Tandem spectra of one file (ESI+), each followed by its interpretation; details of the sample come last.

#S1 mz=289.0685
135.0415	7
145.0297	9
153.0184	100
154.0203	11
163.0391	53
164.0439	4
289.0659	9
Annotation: Level 2: Eriodictyol | C15H12O6 | [M+H]+ | O=C1CC(c2ccc(O)c(O)c2)Oc2cc(O)cc(O)c21 Could also be 3-(3,4-Dihydroxyphenyl)-1-(2,4,6-trihydroxyphenyl)prop-2-en-1-one (O=C(C=Cc1ccc(O)c(O)c1)c1c(O)cc(O)cc1O). Retention 327 s.
Annotated peaks: 163.0391 C9H7O3+; 153.0184 C7H5O4+; 145.0297 C9H5O2+

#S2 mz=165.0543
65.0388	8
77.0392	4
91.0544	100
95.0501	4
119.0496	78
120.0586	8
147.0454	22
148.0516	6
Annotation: Ion formula C9H9O3+; adduct and structure open. Likely class: Cinnamic acids and derivatives. Retention 289 s.
Annotated peaks: 147.0454 C9H7O2+ (H2O lost); 119.0496 C8H7O+ (CH2O2 lost); 95.0501 C6H7O+ (C3H2O2 lost); 91.0544 C7H7+ (C2H2O3 lost); 77.0392 C6H5+ (C3H4O3 lost); 65.0388 C5H5+

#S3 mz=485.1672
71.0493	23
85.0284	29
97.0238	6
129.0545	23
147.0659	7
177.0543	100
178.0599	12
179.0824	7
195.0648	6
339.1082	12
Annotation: Ion formula C22H29O12+; adduct and structure open. Retention 461 s.
Annotated peaks: 339.1082 C16H19O8+; 195.0648 C10H11O4+; 177.0543 C10H9O3+; 147.0659 C6H11O4+; 129.0545 C6H9O3+; 85.0284 C4H5O2+; 71.0493 C4H7O+

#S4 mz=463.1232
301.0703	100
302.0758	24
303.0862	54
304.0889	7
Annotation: Ion formula C22H23O11+; adduct and structure open. Retention 407 s.
Annotated peaks: 303.0862 C16H15O6+; 301.0703 C16H13O6+

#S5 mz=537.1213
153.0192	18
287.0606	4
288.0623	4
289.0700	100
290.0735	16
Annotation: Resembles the [M+H]+ spectrum of Luteolin 7-O-(6''-malonylglucoside) (O=C(O)CC(=O)OCC1OC(Oc2cc(O)c3c(=O)cc(-c4ccc(O)c(O)c4)oc3c2)C(O)C(O)C1O, m/z 535.1082); the precursor differs by +H2. That gives C24H24O14 ([M+H]+). The formula is firmer than the structure. Retention 402 s.
Annotated peaks: 289.0700 C15H13O6+; 287.0606 C8H15O11+

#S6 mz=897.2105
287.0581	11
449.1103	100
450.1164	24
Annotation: Ion formula C42H41O22+; adduct and structure open. Likely class: Flavonoids. Retention 348 s.

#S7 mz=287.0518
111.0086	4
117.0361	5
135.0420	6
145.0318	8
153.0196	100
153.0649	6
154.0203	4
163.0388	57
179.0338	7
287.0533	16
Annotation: Ion formula C15H11O6+; adduct and structure open. Retention 344 s.
Annotated peaks: 287.0533 C15H11O6+ precursor; 179.0338 C9H7O4+; 163.0388 C9H7O3+; 153.0196 C7H5O4+; 111.0086 C5H3O3+

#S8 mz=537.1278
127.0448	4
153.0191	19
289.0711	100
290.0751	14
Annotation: Ion formula C24H25O14+; adduct and structure open. Retention 400 s.
Annotated peaks: 289.0711 C15H13O6+; 153.0191 C7H5O4+

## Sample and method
Sample origin: Myoporum bateae
Mass spectrometer: micrOTOF-Q II
Study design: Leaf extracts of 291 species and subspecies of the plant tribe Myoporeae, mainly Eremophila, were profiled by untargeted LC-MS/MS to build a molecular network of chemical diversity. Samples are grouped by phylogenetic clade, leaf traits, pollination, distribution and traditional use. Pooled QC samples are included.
Sample: material: leaf extract; setting: southeastern temperate; phylogenetic clade: ag
Data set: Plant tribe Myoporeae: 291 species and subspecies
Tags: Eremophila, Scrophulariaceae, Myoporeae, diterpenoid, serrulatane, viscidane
